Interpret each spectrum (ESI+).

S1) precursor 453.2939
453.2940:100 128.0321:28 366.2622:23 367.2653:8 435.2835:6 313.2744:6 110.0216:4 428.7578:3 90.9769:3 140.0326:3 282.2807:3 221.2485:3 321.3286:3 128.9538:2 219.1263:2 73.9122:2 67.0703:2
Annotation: Likely formula C22H42N2O6 ([M+Na]+, ion C22H42N2NaO6+). Confidence 0.90. Eluted at 5.3 min.
Assigned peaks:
  453.2940 = C22H42N2NaO6+ (precursor)
  435.2835 = C22H40N2NaO5+ (H2O lost)
  366.2622 = C19H37NNaO4+ (C3H5NO2 lost)
  313.2744 = C19H37O3+ (C3H5N2NaO3 lost)
  282.2807 = C18H36NO+ (C4H6NNaO5 lost)
  140.0326 = C4H7NNaO3+
  128.0321 = C3H7NNaO3+
  110.0216 = C3H5NNaO2+
Structure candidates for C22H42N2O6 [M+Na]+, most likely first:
  N-3-hydroxy-13-methyl-hexadecanoyl glycyl-serine, CC(C)CCCCCCCCCCCC(O)CC(=O)NCC(=O)NC(CO)C(=O)O: 0.10
  CCCCCCCCCCCCCCCC(=O)NC(CO)C(=O)NC(CO)C(=O)O (in silico): 0.04
  other: 0.86

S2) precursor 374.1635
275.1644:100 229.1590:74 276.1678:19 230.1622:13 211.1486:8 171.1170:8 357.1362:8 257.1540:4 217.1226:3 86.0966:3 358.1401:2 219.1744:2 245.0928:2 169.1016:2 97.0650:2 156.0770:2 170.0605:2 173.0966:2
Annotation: Likely formula C17H24O6S ([M+NH4]+, ion C17H28NO6S+). Confidence 0.91. Eluted at 3.3 min.
Assigned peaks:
  357.1362 = C17H25O6S+ (NH3 lost)
  275.1644 = C17H23O3+ (H5NO3S lost)
  229.1590 = C16H21O+ (CH7NO5S lost)
  211.1486 = C16H19+ (CH9NO6S lost)
  171.1170 = C13H15+

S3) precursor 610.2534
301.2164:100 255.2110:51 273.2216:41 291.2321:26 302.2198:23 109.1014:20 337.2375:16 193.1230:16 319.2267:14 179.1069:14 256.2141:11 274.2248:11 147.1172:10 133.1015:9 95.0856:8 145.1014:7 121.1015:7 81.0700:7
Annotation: Likely formula C26H40O13S ([M+NH4]+, ion C26H44NO13S+). Likely class: Prenol lipids. Confidence 0.96. Eluted at 3.5 min.
Assigned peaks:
  337.2375 = C20H33O4+
  319.2267 = C20H31O3+
  301.2164 = C20H29O2+
  291.2321 = C19H31O2+
  273.2216 = C19H29O+
  255.2110 = C19H27+
  193.1230 = C12H17O2+
  179.1069 = C11H15O2+
  147.1172 = C11H15+
  145.1014 = C11H13+
  133.1015 = C10H13+
  121.1015 = C9H13+
  109.1014 = C8H13+
  95.0856 = C7H11+
  81.0700 = C6H9+

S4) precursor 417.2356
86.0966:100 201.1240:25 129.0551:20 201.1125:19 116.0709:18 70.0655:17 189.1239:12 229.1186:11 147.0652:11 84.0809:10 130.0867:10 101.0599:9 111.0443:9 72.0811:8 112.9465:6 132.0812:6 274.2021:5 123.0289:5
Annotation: Likely formula C18H32N4O7 ([M+H]+, ion C18H33N4O7+). Confidence 0.95. Eluted at 2.6 min.
Assigned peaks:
  274.2021 = C14H28NO4+ (C4H5N3O3 lost)
  229.1186 = C10H17N2O4+ (C8H16N2O3 lost)
  201.1240 = C9H17N2O3+
  201.1125 = C10H17O4+
  189.1239 = C8H17N2O3+
  147.0652 = C6H11O4+
  132.0812 = C9H10N+
  130.0867 = C6H12NO2+
  129.0551 = C6H9O3+
  123.0289 = C3H7O5+
  116.0709 = C5H10NO2+
  111.0443 = C6H7O2+
  101.0599 = C5H9O2+
  86.0966 = C5H12N+
  84.0809 = C5H10N+
  72.0811 = C4H10N+
  70.0655 = C4H8N+

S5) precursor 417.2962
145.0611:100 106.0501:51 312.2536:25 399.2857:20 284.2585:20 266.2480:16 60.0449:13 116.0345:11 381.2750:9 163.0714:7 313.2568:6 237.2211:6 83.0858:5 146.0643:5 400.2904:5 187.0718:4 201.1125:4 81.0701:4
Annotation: Likely formula C21H40N2O6 ([M+H]+, ion C21H41N2O6+). Likely class: Carboxylic acids and derivatives. Confidence 0.99. Eluted at 5.1 min.
Assigned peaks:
  399.2857 = C21H39N2O5+ (H2O lost)
  381.2750 = C21H37N2O4+ (2 H2O lost)
  312.2536 = C18H34NO3+ (C3H7NO3 lost)
  284.2585 = C17H34NO2+ (C4H7NO4 lost)
  266.2480 = C17H32NO+ (C4H9NO5 lost)
  237.2211 = C16H29O+ (C5H12N2O5 lost)
  201.1125 = C10H17O4+
  187.0718 = C7H11N2O4+
  163.0714 = C5H11N2O4+
  145.0611 = C5H9N2O3+
  116.0345 = C4H6NO3+
  106.0501 = C3H8NO3+
  83.0858 = C6H11+
  81.0701 = C6H9+
  60.0449 = C2H6NO+
Structure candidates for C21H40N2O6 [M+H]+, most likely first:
  CCCCCCCCCCCCCC(O)CC(=O)NCC(=O)NC(CO)C(=O)O (in silico): 0.15
  CC(C)CCCCCCCCCCC(O)CC(=O)NCC(=O)NC(CO)C(=O)O (in silico): 0.06
  other: 0.79

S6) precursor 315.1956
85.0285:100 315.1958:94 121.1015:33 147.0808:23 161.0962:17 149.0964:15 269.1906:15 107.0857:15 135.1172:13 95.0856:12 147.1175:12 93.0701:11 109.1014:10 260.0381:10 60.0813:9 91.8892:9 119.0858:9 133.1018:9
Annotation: Composition C20H27O3+; not identified further. Confidence 0.99. Eluted at 3.7 min.
Assigned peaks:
  315.1958 = C20H27O3+ (precursor)
  269.1906 = C19H25O+ (CH2O2 lost)
  161.0962 = C11H13O+ (C9H14O2 lost)
  149.0964 = C10H13O+ (C10H14O2 lost)
  147.1175 = C11H15+ (C9H12O3 lost)
  147.0808 = C10H11O+ (C10H16O2 lost)
  135.1172 = C10H15+ (C10H12O3 lost)
  133.1018 = C10H13+ (C10H14O3 lost)
  121.1015 = C9H13+ (C11H14O3 lost)
  119.0858 = C9H11+ (C11H16O3 lost)
  109.1014 = C8H13+
  107.0857 = C8H11+
  95.0856 = C7H11+
  93.0701 = C7H9+
  85.0285 = C4H5O2+

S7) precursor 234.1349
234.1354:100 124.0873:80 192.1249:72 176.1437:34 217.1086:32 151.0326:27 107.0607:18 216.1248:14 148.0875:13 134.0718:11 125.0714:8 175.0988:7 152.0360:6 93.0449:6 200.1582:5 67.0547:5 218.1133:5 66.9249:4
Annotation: Composition C11H16N5O+; not identified further. Confidence 0.99. Eluted at 8.2 min.
Assigned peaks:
  234.1354 = C11H16N5O+ (precursor)
  217.1086 = C11H13N4O+ (NH3 lost)
  216.1248 = C11H14N5+ (H2O lost)
  192.1249 = C9H14N5+ (C2H2O lost)
  175.0988 = C9H11N4+ (C2H5NO lost)
  148.0875 = C8H10N3+ (C3H6N2O lost)
  134.0718 = C7H8N3+ (C4H8N2O lost)
  125.0714 = C6H9N2O+ (C5H7N3 lost)
  124.0873 = C6H10N3+ (C5H6N2O lost)
  107.0607 = C6H7N2+ (C5H9N3O lost)
  93.0449 = C5H5N2+ (C6H11N3O lost)
  67.0547 = C5H7+ (C6H9N5O lost)

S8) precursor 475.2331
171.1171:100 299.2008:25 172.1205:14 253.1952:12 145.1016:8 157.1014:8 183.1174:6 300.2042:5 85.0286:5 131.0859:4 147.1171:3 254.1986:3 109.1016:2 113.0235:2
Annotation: Likely formula C26H34O8 ([M+H]+, ion C26H35O8+). Confidence 0.91. Eluted at 3.9 min.
Assigned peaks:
  299.2008 = C20H27O2+ (C6H8O6 lost)
  253.1952 = C19H25+
  183.1174 = C14H15+
  171.1171 = C13H15+
  157.1014 = C12H13+
  145.1016 = C11H13+
  131.0859 = C10H11+
  85.0286 = C4H5O2+

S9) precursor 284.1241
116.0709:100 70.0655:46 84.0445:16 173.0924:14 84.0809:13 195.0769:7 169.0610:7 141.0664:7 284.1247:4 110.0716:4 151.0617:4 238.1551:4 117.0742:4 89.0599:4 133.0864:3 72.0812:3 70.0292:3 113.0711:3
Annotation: Composition C12H18N3O5+; not identified further. Confidence 1.00. Eluted at 0.6 min.
Assigned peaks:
  284.1247 = C12H18N3O5+ (precursor)
  195.0769 = C9H11N2O3+ (C3H7NO2 lost)
  173.0924 = C7H13N2O3+ (C5H5NO2 lost)
  169.0610 = C7H9N2O3+ (C5H9NO2 lost)
  141.0664 = C6H9N2O2+ (C6H9NO3 lost)
  116.0709 = C5H10NO2+ (C7H8N2O3 lost)
  110.0716 = C5H8N3+ (C7H10O5 lost)
  84.0809 = C5H10N+
  84.0445 = C4H6NO+
  70.0655 = C4H8N+

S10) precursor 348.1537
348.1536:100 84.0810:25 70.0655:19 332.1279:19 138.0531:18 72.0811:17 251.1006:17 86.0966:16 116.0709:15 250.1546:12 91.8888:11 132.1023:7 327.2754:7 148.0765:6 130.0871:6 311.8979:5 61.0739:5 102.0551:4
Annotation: Composition C15H23N3NaO5+; not identified further. This ion alone may not settle the call. Confidence 0.95. Eluted at 2.3 min.
Assigned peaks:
  348.1536 = C15H23N3NaO5+ (precursor)
  251.1006 = C10H16N2NaO4+ (C5H7NO lost)
  148.0765 = C9H10NO+
  138.0531 = C5H9NNaO2+
  132.1023 = C6H14NO2+
  130.0871 = C6H12NO2+
  116.0709 = C5H10NO2+
  102.0551 = C4H8NO2+
  86.0966 = C5H12N+
  84.0810 = C5H10N+
  72.0811 = C4H10N+
  70.0655 = C4H8N+

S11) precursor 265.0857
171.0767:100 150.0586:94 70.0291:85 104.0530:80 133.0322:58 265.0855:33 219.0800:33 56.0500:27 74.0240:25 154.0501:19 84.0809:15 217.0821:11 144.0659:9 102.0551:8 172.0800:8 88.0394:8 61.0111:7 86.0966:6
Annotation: Composition C9H17N2O5S+; not identified further. Confidence 1.00. Eluted at 0.4 min.
Assigned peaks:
  265.0855 = C9H17N2O5S+ (precursor)
  219.0800 = C8H15N2O3S+ (CH2O2 lost)
  217.0821 = C8H13N2O5+ (CH4S lost)
  171.0767 = C7H11N2O3+ (C2H6O2S lost)
  154.0501 = C7H8NO3+ (C2H9NO2S lost)
  150.0586 = C5H12NO2S+ (C4H5NO3 lost)
  144.0659 = C6H10NO3+ (C3H7NO2S lost)
  133.0322 = C5H9O2S+ (C4H8N2O3 lost)
  104.0530 = C4H10NS+ (C5H7NO5 lost)
  102.0551 = C4H8NO2+ (C5H9NO3S lost)
  88.0394 = C3H6NO2+ (C6H11NO3S lost)
  86.0966 = C5H12N+ (C4H5NO5S lost)
  84.0809 = C5H10N+ (C4H7NO5S lost)
  74.0240 = C2H4NO2+ (C7H13NO3S lost)
  70.0291 = C3H4NO+ (C6H13NO4S lost)
  61.0111 = C2H5S+
  56.0500 = C3H6N+

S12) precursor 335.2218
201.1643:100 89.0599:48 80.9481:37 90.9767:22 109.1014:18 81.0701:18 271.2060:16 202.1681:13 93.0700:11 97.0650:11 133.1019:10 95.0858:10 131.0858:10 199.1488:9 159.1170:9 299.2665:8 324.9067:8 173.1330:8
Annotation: Likely formula C20H30O4 ([M+H]+, ion C20H31O4+). Confidence 0.92. Eluted at 4.7 min.
Assigned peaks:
  271.2060 = C19H27O+ (CH2O2 + H2O lost)
  201.1643 = C15H21+ (C5H10O4 lost)
  199.1488 = C15H19+ (C5H12O4 lost)
  173.1330 = C13H17+ (C7H14O4 lost)
  159.1170 = C12H15+ (C8H16O4 lost)
  133.1019 = C10H13+
  131.0858 = C10H11+
  109.1014 = C8H13+
  97.0650 = C6H9O+
  95.0858 = C7H11+
  93.0700 = C7H9+
  81.0701 = C6H9+

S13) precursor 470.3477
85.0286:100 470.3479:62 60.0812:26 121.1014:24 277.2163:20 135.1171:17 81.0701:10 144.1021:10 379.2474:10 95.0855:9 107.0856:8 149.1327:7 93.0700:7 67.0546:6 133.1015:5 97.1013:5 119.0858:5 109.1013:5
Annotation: acylcarnitine; CAR 19:2;O2; C26H47NO6; [M+H]+. Eluted at 4.8 min.
Assigned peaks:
  470.3479 = C26H48NO6+ (precursor)
  277.2163 = C18H29O2+ (C8H19NO4 lost)
  149.1327 = C11H17+
  144.1021 = C7H14NO2+
  135.1171 = C10H15+
  133.1015 = C10H13+
  121.1014 = C9H13+
  119.0858 = C9H11+
  109.1013 = C8H13+
  107.0856 = C8H11+
  97.1013 = C7H13+
  95.0855 = C7H11+
  93.0700 = C7H9+
  85.0286 = C4H5O2+
  81.0701 = C6H9+
  67.0546 = C5H7+
  60.0812 = C3H10N+

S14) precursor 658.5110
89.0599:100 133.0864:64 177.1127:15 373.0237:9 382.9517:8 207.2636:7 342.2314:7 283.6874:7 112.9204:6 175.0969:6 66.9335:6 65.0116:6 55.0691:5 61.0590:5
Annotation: Likely formula C33H68O11 ([M+NH4]+, ion C33H72NO11+). Confidence 0.91. Eluted at 6.1 min.
Assigned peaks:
  177.1127 = C8H17O4+
  175.0969 = C8H15O4+
  133.0864 = C6H13O3+
  89.0599 = C4H9O2+
Structure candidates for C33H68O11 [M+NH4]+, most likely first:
  C13-Alcohol-10-ethoxylate, CCCCCCCCCCCCCOCCOCCOCCOCCOCCOCCOCCOCCOCCOCCO: 0.30
  CC(C)CCCCCCCCCCOCCOCCOCCOCCOCCOCCOCCOCCOCCOCCO: 0.04
  other: 0.66

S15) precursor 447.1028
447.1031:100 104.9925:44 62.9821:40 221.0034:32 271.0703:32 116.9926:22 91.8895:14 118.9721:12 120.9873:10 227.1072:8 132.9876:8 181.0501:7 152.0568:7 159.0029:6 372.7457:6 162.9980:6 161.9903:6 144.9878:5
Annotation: No annotation. Eluted at 3.9 min.

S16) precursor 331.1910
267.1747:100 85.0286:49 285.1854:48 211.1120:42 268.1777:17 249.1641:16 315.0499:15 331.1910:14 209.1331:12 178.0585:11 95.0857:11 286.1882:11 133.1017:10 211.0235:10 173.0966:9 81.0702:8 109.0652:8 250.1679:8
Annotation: Composition C20H27O4+; not identified further. Confidence 0.99. Eluted at 3.4 min.
Assigned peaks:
  331.1910 = C20H27O4+ (precursor)
  285.1854 = C19H25O2+ (CH2O2 lost)
  267.1747 = C19H23O+ (CH2O2 + H2O lost)
  249.1641 = C19H21+ (CH6O4 lost)
  211.1120 = C15H15O+ (C5H12O3 lost)
  209.1331 = C16H17+ (C4H10O4 lost)
  173.0966 = C12H13O+ (C8H14O3 lost)
  133.1017 = C10H13+ (C10H14O4 lost)
  109.0652 = C7H9O+
  95.0857 = C7H11+
  85.0286 = C4H5O2+
  81.0702 = C6H9+

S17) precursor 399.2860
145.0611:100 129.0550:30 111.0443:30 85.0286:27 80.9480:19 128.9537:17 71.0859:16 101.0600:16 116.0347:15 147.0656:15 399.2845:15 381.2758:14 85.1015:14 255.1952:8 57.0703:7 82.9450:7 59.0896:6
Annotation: Tentative composition C21H39N2O5+. This ion alone may not settle the call. Confidence 0.89. Eluted at 5.1 min.
Assigned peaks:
  399.2845 = C21H39N2O5+ (precursor)
  381.2758 = C21H37N2O4+ (H2O lost)
  255.1952 = C15H27O3+ (C6H12N2O2 lost)
  145.0611 = C5H9N2O3+
  129.0550 = C6H9O3+
  116.0347 = C4H6NO3+
  111.0443 = C6H7O2+
  101.0600 = C5H9O2+
  85.1015 = C6H13+
  85.0286 = C4H5O2+
  71.0859 = C5H11+
  57.0703 = C4H9+

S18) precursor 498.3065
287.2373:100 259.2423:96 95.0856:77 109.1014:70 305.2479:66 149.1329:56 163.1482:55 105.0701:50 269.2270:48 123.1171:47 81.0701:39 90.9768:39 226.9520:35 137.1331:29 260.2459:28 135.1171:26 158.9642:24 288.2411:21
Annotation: Likely formula C26H40O8 ([M+NH4]+, ion C26H44NO8+). Confidence 0.93. Eluted at 5.5 min.
Assigned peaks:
  305.2479 = C20H33O2+ (C6H11NO6 lost)
  287.2373 = C20H31O+
  269.2270 = C20H29+
  259.2423 = C19H31+
  163.1482 = C12H19+
  149.1329 = C11H17+
  137.1331 = C10H17+
  135.1171 = C10H15+
  123.1171 = C9H15+
  109.1014 = C8H13+
  105.0701 = C8H9+
  95.0856 = C7H11+
  81.0701 = C6H9+

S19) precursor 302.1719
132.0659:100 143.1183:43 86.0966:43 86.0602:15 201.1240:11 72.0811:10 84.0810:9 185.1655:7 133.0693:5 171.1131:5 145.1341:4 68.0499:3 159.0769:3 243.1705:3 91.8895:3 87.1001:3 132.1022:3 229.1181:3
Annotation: Likely formula C13H23N3O5 ([M+H]+, ion C13H24N3O5+). Likely class: Carboxylic acids and derivatives. Confidence 0.96. Eluted at 0.7 min.
Assigned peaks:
  201.1240 = C9H17N2O3+ (C4H7NO2 lost)
  185.1655 = C10H21N2O+ (C3H3NO4 lost)
  171.1131 = C8H15N2O2+ (C5H9NO3 lost)
  143.1183 = C7H15N2O+ (C6H9NO4 lost)
  132.0659 = C5H10NO3+ (C8H14N2O2 lost)
  86.0966 = C5H12N+
  86.0602 = C4H8NO+
  84.0810 = C5H10N+
  72.0811 = C4H10N+
Structure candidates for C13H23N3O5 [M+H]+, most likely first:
  CC(C)CC(NC(=O)CN)C(=O)N1CC(O)CC1C(=O)O: 0.27
  CCC(C)C(NC(=O)CN)C(=O)N1CC(O)CC1C(=O)O (in silico): 0.06
  other: 0.67

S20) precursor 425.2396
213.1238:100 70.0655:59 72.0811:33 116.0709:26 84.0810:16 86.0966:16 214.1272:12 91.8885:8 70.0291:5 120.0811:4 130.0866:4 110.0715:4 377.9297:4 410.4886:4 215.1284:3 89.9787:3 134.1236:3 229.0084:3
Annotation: Composition C20H33N4O6+; not identified further. Likely class: Polypeptides. Confidence 0.99. Eluted at 2.2 min.
Assigned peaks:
  213.1238 = C10H17N2O3+
  130.0866 = C6H12NO2+
  120.0811 = C8H10N+
  116.0709 = C5H10NO2+
  86.0966 = C5H12N+
  84.0810 = C5H10N+
  72.0811 = C4H10N+
  70.0655 = C4H8N+
  70.0291 = C3H4NO+

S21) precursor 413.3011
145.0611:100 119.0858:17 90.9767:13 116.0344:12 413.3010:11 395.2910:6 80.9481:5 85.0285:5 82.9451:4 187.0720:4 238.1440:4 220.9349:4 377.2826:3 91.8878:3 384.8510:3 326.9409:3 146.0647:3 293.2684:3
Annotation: Composition C22H41N2O5+; not identified further. This ion alone may not settle the call. Confidence 0.97. Eluted at 5.4 min.
Assigned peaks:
  413.3010 = C22H41N2O5+ (precursor)
  395.2910 = C22H39N2O4+ (H2O lost)
  145.0611 = C5H9N2O3+
  119.0858 = C9H11+
  116.0344 = C4H6NO3+
  85.0285 = C4H5O2+

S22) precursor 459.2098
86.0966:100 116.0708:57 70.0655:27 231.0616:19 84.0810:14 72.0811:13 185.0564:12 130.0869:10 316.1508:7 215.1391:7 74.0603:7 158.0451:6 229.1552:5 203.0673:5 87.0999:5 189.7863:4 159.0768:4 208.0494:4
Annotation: Likely formula C19H30N4O9 ([M+H]+, ion C19H31N4O9+). Confidence 0.97. Eluted at 2.3 min.
Assigned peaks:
  316.1508 = C13H22N3O6+ (C6H9NO3 lost)
  231.0616 = C8H11N2O6+
  229.1552 = C11H21N2O3+
  215.1391 = C10H19N2O3+
  203.0673 = C7H11N2O5+
  185.0564 = C7H9N2O4+
  159.0768 = C6H11N2O3+
  158.0451 = C6H8NO4+
  130.0869 = C6H12NO2+
  116.0708 = C5H10NO2+
  86.0966 = C5H12N+
  84.0810 = C5H10N+
  74.0603 = C3H8NO+
  72.0811 = C4H10N+
  70.0655 = C4H8N+
Structure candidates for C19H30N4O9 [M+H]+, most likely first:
  CC(C)CC(NC(=O)C(CC(=O)O)NC(=O)C(N)CC(=O)O)C(=O)N1CCCC1C(=O)O (in silico): 0.05
  CCC(C)C(NC(=O)C(CC(=O)O)NC(=O)C(N)CC(=O)O)C(=O)N1CCCC1C(=O)O (in silico): 0.05
  other: 0.90

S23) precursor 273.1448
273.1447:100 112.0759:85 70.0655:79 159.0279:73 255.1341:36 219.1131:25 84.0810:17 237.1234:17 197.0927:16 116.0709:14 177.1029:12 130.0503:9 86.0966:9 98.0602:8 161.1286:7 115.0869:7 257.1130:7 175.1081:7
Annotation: Likely formula C12H20N2O5 ([M+H]+, ion C12H21N2O5+). Confidence 0.96. Eluted at 0.4 min.
Assigned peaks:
  273.1447 = C12H21N2O5+ (precursor)
  257.1130 = C11H17N2O5+ (CH4 lost)
  255.1341 = C12H19N2O4+ (H2O lost)
  237.1234 = C12H17N2O3+ (2 H2O lost)
  219.1131 = C12H15N2O2+ (3 H2O lost)
  197.0927 = C9H13N2O3+ (C3H8O2 lost)
  177.1029 = C10H13N2O+ (C2H8O4 lost)
  175.1081 = C7H15N2O3+ (C5H6O2 lost)
  161.1286 = C7H17N2O2+ (C5H4O3 lost)
  130.0503 = C5H8NO3+ (C7H13NO2 lost)
  116.0709 = C5H10NO2+ (C7H11NO3 lost)
  115.0869 = C5H11N2O+ (C7H10O4 lost)
  112.0759 = C6H10NO+ (C6H11NO4 lost)
  98.0602 = C5H8NO+ (C7H13NO4 lost)
  86.0966 = C5H12N+ (C7H9NO5 lost)
  84.0810 = C5H10N+ (C7H11NO5 lost)
  70.0655 = C4H8N+
Structure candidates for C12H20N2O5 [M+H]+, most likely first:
  4-[5-(3,4-dihydroxybutyl)pyrazin-2-yl]butane-1,2,3-triol, OCC(O)CCc1cnc(CC(O)C(O)CO)cn1: 0.06
  1-[6-(4-hydroxybutyl)pyrazin-2-yl]butane-1,2,3,4-tetrol, OCCCCc1cncc(C(O)C(O)C(O)CO)n1: 0.05
  other: 0.89

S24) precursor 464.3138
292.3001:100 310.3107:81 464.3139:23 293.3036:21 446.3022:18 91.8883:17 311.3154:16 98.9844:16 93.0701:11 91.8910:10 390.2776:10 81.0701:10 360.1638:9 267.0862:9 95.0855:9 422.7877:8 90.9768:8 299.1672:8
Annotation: Likely formula C23H46NO6P ([M+H]+, ion C23H47NO6P+). Confidence 0.93. Eluted at 5.5 min.
Assigned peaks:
  464.3139 = C23H47NO6P+ (precursor)
  446.3022 = C23H45NO5P+ (H2O lost)
  390.2776 = C20H41NO4P+ (C3H6O2 lost)
  310.3107 = C20H40NO+ (C3H7O5P lost)
  292.3001 = C20H38N+ (C3H9O6P lost)
  98.9844 = H4O4P+
  95.0855 = C7H11+
  93.0701 = C7H9+
  81.0701 = C6H9+
Structure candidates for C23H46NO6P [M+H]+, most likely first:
  CCCCCC=CCC=CCCCCCCCCNCCOP(=O)(O)OCC(O)CO (in silico): 0.14
  other: 0.86

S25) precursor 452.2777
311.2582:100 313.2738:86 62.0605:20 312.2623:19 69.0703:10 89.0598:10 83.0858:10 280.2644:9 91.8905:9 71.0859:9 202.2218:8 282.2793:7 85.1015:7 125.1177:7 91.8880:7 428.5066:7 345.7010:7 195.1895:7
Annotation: Level 3: LPE 16:1 | C21H42NO7P | [M+H]+. Eluted at 5.1 min.
Assigned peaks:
  313.2738 = C19H37O3+ (C2H6NO4P lost)
  311.2582 = C19H35O3+ (C2H8NO4P lost)
  282.2793 = C18H36NO+ (C3H7O6P lost)
  280.2644 = C18H34NO+ (C3H9O6P lost)
  89.0598 = C4H9O2+
  85.1015 = C6H13+
  83.0858 = C6H11+
  71.0859 = C5H11+
  69.0703 = C5H9+
  62.0605 = C2H8NO+

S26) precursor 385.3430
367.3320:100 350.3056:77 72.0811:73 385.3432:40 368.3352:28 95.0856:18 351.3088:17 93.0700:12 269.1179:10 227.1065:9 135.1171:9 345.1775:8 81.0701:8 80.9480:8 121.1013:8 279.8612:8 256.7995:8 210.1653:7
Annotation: Likely formula C22H44N2O3 ([M+H]+, ion C22H45N2O3+). Confidence 0.94. Eluted at 4.1 min.
Assigned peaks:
  385.3432 = C22H45N2O3+ (precursor)
  367.3320 = C22H43N2O2+ (H2O lost)
  350.3056 = C22H40NO2+ (H2O + NH3 lost)
  135.1171 = C10H15+
  121.1013 = C9H13+
  95.0856 = C7H11+
  93.0700 = C7H9+
  81.0701 = C6H9+
  72.0811 = C4H10N+

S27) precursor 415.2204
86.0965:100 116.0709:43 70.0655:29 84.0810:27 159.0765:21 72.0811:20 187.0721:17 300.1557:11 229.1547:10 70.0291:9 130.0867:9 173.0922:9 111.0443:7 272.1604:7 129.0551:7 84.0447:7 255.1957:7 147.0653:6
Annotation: Likely formula C18H30N4O7 ([M+H]+, ion C18H31N4O7+). Confidence 0.96. Eluted at 2.3 min.
Assigned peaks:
  300.1557 = C13H22N3O5+ (C5H9NO2 lost)
  272.1604 = C12H22N3O4+ (C6H9NO3 lost)
  255.1957 = C15H27O3+ (C3H4N4O4 lost)
  229.1547 = C11H21N2O3+ (C7H10N2O4 lost)
  187.0721 = C7H11N2O4+
  173.0922 = C7H13N2O3+
  159.0765 = C6H11N2O3+
  147.0653 = C6H11O4+
  130.0867 = C6H12NO2+
  129.0551 = C6H9O3+
  116.0709 = C5H10NO2+
  111.0443 = C6H7O2+
  86.0965 = C5H12N+
  84.0810 = C5H10N+
  84.0447 = C4H6NO+
  72.0811 = C4H10N+
  70.0655 = C4H8N+
  70.0291 = C3H4NO+

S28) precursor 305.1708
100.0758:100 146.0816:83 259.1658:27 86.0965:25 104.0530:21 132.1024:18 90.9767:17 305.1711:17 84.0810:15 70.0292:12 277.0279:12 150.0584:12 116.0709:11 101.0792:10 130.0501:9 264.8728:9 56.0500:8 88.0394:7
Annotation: Likely formula C13H24N2O6 ([M+H]+, ion C13H25N2O6+). Confidence 0.96. Eluted at 1.0 min.
Assigned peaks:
  305.1711 = C13H25N2O6+ (precursor)
  259.1658 = C12H23N2O4+ (CH2O2 lost)
  146.0816 = C6H12NO3+ (C7H13NO3 lost)
  132.1024 = C6H14NO2+ (C7H11NO4 lost)
  130.0501 = C5H8NO3+ (C8H17NO3 lost)
  116.0709 = C5H10NO2+ (C8H15NO4 lost)
  100.0758 = C5H10NO+
  88.0394 = C3H6NO2+
  86.0965 = C5H12N+
  84.0810 = C5H10N+
  70.0292 = C3H4NO+
  56.0500 = C3H6N+

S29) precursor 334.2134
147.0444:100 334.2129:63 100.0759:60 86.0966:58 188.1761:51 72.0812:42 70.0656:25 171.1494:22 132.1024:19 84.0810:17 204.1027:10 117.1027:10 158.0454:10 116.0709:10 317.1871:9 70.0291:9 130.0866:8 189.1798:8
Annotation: Likely formula C18H27N3O3 ([M+H]+, ion C18H28N3O3+). Confidence 0.95. Eluted at 2.2 min.
Assigned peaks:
  334.2129 = C18H28N3O3+ (precursor)
  317.1871 = C18H25N2O3+ (NH3 lost)
  204.1027 = C12H14NO2+ (C6H14N2O lost)
  188.1761 = C9H22N3O+ (C9H6O2 lost)
  171.1494 = C9H19N2O+ (C9H9NO2 lost)
  147.0444 = C9H7O2+ (C9H21N3O lost)
  132.1024 = C6H14NO2+
  130.0866 = C6H12NO2+
  117.1027 = C5H13N2O+
  116.0709 = C5H10NO2+
  100.0759 = C5H10NO+
  86.0966 = C5H12N+
  84.0810 = C5H10N+
  72.0812 = C4H10N+
  70.0656 = C4H8N+
  70.0291 = C3H4NO+
Structure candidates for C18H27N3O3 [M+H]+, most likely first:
  CC(=O)NCCCNCCCCNC(=O)C=Cc1ccc(O)cc1 (in silico): 0.20
  other: 0.80

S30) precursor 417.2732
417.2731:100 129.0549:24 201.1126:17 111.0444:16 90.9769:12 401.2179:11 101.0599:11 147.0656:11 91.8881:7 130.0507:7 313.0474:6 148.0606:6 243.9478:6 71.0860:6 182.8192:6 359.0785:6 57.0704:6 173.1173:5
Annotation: Composition C22H38N2NaO4+; not identified further. This ion alone may not settle the call. Confidence 0.97. Eluted at 3.8 min.
Assigned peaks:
  417.2731 = C22H38N2NaO4+ (precursor)
  201.1126 = C10H17O4+
  173.1173 = C9H17O3+
  148.0606 = C5H10NO4+
  147.0656 = C6H11O4+
  130.0507 = C5H8NO3+
  129.0549 = C6H9O3+
  111.0444 = C6H7O2+
  101.0599 = C5H9O2+
  71.0860 = C5H11+
  57.0704 = C4H9+

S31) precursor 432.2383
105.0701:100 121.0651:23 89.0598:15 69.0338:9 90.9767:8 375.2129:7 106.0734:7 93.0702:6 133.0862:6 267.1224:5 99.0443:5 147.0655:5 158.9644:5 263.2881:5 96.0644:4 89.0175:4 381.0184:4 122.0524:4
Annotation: Likely formula C24H30O6 ([M+NH4]+, ion C24H34NO6+). Confidence 0.92. Eluted at 4.4 min.
Assigned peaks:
  267.1224 = C14H19O5+ (C10H15NO lost)
  147.0655 = C6H11O4+
  121.0651 = C8H9O+
  105.0701 = C8H9+
  99.0443 = C5H7O2+
  93.0702 = C7H9+
  69.0338 = C4H5O+

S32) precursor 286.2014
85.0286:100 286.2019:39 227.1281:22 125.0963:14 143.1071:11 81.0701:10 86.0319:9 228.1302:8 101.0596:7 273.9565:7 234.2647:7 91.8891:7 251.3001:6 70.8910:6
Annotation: Composition C15H28NO4+; not identified further. Confidence 1.00. Eluted at 3.2 min.
Assigned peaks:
  286.2019 = C15H28NO4+ (precursor)
  227.1281 = C12H19O4+ (C3H9N lost)
  143.1071 = C8H15O2+ (C7H13NO2 lost)
  125.0963 = C8H13O+ (C7H15NO3 lost)
  101.0596 = C5H9O2+ (C10H19NO2 lost)
  85.0286 = C4H5O2+
  81.0701 = C6H9+

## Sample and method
Species: Mus musculus
Acquired on: Q Exactive
Study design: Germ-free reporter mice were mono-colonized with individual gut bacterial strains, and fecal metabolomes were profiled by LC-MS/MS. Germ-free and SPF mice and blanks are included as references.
Treatment: mono-colonized with Bacteroides cellulosilyticus
Material: feces
Title: Mono-Colonized GF Reporter Mice
Keywords: Germ-free, Mouse
